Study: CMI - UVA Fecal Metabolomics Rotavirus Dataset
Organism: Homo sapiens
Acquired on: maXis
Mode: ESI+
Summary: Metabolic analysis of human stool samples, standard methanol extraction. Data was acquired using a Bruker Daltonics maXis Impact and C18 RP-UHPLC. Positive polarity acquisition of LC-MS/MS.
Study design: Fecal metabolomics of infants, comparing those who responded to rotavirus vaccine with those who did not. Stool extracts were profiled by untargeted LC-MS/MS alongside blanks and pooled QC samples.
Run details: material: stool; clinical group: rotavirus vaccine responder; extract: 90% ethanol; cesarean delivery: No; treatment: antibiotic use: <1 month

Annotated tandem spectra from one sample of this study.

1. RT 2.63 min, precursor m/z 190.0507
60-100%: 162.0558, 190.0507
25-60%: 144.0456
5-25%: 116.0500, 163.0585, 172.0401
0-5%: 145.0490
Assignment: [M+H]+ of C10H7NO3. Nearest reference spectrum Kynurenic acid, O=C(O)c1cc(O)c2ccccc2n1; the fit is partial, so an isomer is as likely. Alternative with the same formula: 1-oxo-1,2-dihydroisoquinoline-3-carboxylic acid (O=C(O)c1cc2ccccc2c(=O)[nH]1).
Peak formulas, by exact mass: 190.0507: C10H8NO3+ (precursor) | 172.0401: C10H6NO2+ (loss of H2O) | 162.0558: C9H8NO2+ (loss of CO) | 144.0456: C9H6NO+ (loss of CH2O2) | 116.0500: C8H6N+ (loss of C2H2O3)

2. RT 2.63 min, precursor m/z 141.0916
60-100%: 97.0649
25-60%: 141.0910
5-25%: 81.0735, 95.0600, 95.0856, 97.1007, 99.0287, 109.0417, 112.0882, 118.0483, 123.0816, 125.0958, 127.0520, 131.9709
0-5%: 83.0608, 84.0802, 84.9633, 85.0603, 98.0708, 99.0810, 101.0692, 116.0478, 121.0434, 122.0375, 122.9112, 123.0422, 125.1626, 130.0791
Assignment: The ion is C8H13O2+.
Peak formulas, by exact mass: 141.0910: C8H13O2+ (precursor) | 123.0816: C8H11O+ (loss of H2O) | 97.1007: C7H13+ (loss of CO2) | 97.0649: C6H9O+ (loss of C2H4O) | 95.0856: C7H11+ (loss of CH2O2)

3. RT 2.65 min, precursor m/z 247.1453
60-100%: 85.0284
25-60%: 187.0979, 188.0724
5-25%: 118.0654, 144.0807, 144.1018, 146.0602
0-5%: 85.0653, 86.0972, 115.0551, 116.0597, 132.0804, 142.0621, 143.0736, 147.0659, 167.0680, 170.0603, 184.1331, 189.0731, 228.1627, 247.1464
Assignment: The ion is C14H19N2O2+.
Peak formulas, by exact mass: 247.1464: C14H19N2O2+ (precursor) | 188.0724: C11H10NO2+ (loss of C3H9N) | 146.0602: C9H8NO+ (loss of C5H11NO) | 144.1018: C7H14NO2+ (loss of C7H5N) | 144.0807: C10H10N+ (loss of C4H9NO2) | 118.0654: C8H8N+ (loss of C6H11NO2) | 85.0284: C4H5O2+ (loss of C10H14N2)

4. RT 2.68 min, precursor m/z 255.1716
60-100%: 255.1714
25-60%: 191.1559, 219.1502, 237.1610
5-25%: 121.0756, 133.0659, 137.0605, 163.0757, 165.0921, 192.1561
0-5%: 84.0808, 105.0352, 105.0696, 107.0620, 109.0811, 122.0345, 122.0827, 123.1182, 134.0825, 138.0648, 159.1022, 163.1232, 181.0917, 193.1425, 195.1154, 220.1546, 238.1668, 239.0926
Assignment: Best ion formula, uncertain: C13H23N2O3+.
Peak formulas, by exact mass: 255.1714: C13H23N2O3+ (precursor) | 237.1610: C13H21N2O2+ (loss of H2O) | 219.1502: C13H19N2O+ (loss of 2 H2O) | 191.1559: C12H19N2+ (loss of CH2O2 + H2O) | 165.0921: C10H13O2+ (loss of C3H10N2O) | 163.1232: C10H15N2+ (loss of C3H8O3) | 163.0757: C10H11O2+ (loss of C3H12N2O) | 159.1022: C8H15O3+ (loss of C5H8N2) | 137.0605: C8H9O2+ (loss of C5H14N2O) | 134.0825: C5H12NO3+ (loss of C8H11N) | 133.0659: C9H9O+ (loss of C4H14N2O2) | 123.1182: C9H15+ (loss of C4H8N2O3) | 121.0756: C7H9N2+ (loss of C6H14O3) | 105.0696: C8H9+ (loss of C5H14N2O3) | 84.0808: C5H10N+ (loss of C8H13NO3)

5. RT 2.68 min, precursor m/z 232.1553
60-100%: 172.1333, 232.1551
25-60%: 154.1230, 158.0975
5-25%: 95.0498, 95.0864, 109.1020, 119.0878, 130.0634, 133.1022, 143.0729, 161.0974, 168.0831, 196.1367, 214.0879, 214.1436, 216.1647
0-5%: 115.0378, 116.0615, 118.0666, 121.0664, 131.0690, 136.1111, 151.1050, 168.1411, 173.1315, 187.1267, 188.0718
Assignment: The ion is C11H22NO4+.
Peak formulas, by exact mass: 232.1551: C11H22NO4+ (precursor) | 214.1436: C11H20NO3+ (loss of H2O) | 172.1333: C9H18NO2+ (loss of C2H4O2) | 161.0974: C11H13O+ (loss of H9NO3) | 154.1230: C9H16NO+ (loss of C2H6O3) | 133.1022: C10H13+ (loss of CH9NO4) | 109.1020: C8H13+ (loss of C3H9NO4) | 95.0864: C7H11+ (loss of C4H11NO4) | 95.0498: C6H7O+ (loss of C5H15NO3)

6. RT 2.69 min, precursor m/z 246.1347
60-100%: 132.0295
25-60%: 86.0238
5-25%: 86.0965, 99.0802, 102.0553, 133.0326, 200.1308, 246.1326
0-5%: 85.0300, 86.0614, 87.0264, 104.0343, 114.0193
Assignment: C11H20NO5+; most likely C11H19NO5 as [M+H]+. No structure assigned. Class: Carboxylic acids and derivatives.
Peak formulas, by exact mass: 246.1326: C11H20NO5+ (precursor) | 132.0295: C4H6NO4+ (loss of C7H14O) | 102.0553: C4H8NO2+ (loss of C7H12O3) | 99.0802: C6H11O+ (loss of C5H9NO4) | 86.0965: C5H12N+ (loss of C6H8O5) | 86.0238: C3H4NO2+ (loss of C8H16O3)
Structure candidates for C11H19NO5 [M+H]+, most likely first: 20% CCCCCC(=O)CC(NCC(=O)O)C(=O)O (in silico) | 80% none of these

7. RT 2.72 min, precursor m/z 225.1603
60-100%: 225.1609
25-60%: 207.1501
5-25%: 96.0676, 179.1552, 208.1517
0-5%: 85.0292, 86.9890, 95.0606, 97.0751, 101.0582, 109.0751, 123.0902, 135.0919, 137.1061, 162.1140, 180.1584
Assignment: C12H21N2O2+; most likely C12H20N2O2 as [M+H]+. No structure assigned.
Peak formulas, by exact mass: 225.1609: C12H21N2O2+ (precursor) | 207.1501: C12H19N2O+ (loss of H2O) | 179.1552: C11H19N2+ (loss of CH2O2) | 95.0606: C5H7N2+ (loss of C7H14O2) | 85.0292: C4H5O2+ (loss of C8H16N2)
Structure candidates for C12H20N2O2 [M+H]+, most likely first: 50% 8-(1-methylimidazol-2-yl)octanoic acid, Cn1ccnc1CCCCCCCC(=O)O | 50% none of these

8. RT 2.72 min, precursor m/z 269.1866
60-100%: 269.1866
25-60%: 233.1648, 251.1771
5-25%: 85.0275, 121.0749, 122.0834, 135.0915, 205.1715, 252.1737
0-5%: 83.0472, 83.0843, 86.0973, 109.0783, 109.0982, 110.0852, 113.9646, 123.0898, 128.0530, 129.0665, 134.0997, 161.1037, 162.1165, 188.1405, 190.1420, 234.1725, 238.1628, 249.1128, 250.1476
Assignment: Best ion formula, uncertain: C14H25N2O3+.
Peak formulas, by exact mass: 269.1866: C14H25N2O3+ (precursor) | 251.1771: C14H23N2O2+ (loss of H2O) | 233.1648: C14H21N2O+ (loss of 2 H2O) | 205.1715: C13H21N2+ (loss of CH2O2 + H2O) | 135.0915: C8H11N2+ (loss of C6H14O3) | 129.0665: C5H9N2O2+ (loss of C9H16O) | 122.0834: C7H10N2+• | 86.0973: C5H12N+ (loss of C9H13NO3)

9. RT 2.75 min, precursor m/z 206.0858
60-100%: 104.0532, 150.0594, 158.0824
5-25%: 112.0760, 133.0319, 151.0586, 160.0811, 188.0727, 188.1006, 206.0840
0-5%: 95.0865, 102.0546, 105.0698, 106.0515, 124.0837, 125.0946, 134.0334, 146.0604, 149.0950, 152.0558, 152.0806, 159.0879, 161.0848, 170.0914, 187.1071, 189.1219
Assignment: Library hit: CCC(=O)NC(CCSC)C(=O)O; C8H15NO3S; [M+H]+.
Peak formulas, by exact mass: 206.0840: C8H16NO3S+ (precursor) | 158.0824: C7H12NO3+ (loss of CH4S) | 150.0594: C5H12NO2S+ (*NC(CCSC)C(=O)O) | 133.0319: C5H9O2S+ (*C(CCSC)C(=O)O) | 112.0760: C6H10NO+ (loss of C2H6O2S) | 104.0532: C4H10NS+ (loss of C4H6O3) | 102.0546: C4H8NO2+ (loss of C4H8OS)

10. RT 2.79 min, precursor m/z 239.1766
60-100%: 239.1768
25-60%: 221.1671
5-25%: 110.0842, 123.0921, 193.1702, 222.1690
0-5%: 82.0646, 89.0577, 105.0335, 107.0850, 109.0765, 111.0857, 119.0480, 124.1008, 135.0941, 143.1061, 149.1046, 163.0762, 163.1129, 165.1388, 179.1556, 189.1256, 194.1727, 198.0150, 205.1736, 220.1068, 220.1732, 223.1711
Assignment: C13H23N2O2+; most likely C13H22N2O2 as [M+H]+. No structure assigned.
Peak formulas, by exact mass: 239.1768: C13H23N2O2+ (precursor) | 221.1671: C13H21N2O+ (loss of H2O) | 193.1702: C12H21N2+ (loss of CH2O2) | 179.1556: C11H19N2+ (loss of C2H4O2) | 123.0921: C7H11N2+ (loss of C6H12O2) | 105.0335: C7H5O+ (loss of C6H18N2O)

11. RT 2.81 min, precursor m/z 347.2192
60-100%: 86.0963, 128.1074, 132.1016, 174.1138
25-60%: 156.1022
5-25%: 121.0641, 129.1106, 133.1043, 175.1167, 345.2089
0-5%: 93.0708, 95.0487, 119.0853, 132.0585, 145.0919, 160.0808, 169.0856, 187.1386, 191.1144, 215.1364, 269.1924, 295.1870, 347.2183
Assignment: The ion is C16H31N2O6+. Class: Carboxylic acids and derivatives.
Peak formulas, by exact mass: 347.2183: C16H31N2O6+ (precursor) | 174.1138: C8H16NO3+ (loss of C8H15NO3) | 156.1022: C8H14NO2+ (loss of C8H17NO4) | 132.1016: C6H14NO2+ | 128.1074: C7H14NO+ | 95.0487: C6H7O+ | 86.0963: C5H12N+

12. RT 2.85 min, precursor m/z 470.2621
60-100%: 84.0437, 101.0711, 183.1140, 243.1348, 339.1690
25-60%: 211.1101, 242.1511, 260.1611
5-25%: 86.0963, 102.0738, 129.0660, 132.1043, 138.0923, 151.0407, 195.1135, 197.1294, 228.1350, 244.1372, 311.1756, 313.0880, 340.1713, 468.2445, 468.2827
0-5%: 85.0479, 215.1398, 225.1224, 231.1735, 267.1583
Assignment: C21H36N5O7+; most likely C21H35N5O7 as [M+H]+. No structure assigned. Class: Polypeptides.
Peak formulas, by exact mass: 311.1756: C19H23N2O2+ (loss of C2H13N3O5) | 260.1611: C11H22N3O4+ | 243.1348: C11H19N2O4+ | 242.1511: C11H20N3O3+ | 228.1350: C10H18N3O3+ | 215.1398: C10H19N2O3+ | 211.1101: C13H13N3+• | 197.1294: C10H17N2O2+ | 195.1135: C10H15N2O2+ | 183.1140: C9H15N2O2+ | 138.0923: C8H12NO+ | 129.0660: C5H9N2O2+ | 101.0711: C4H9N2O+ | 86.0963: C5H12N+
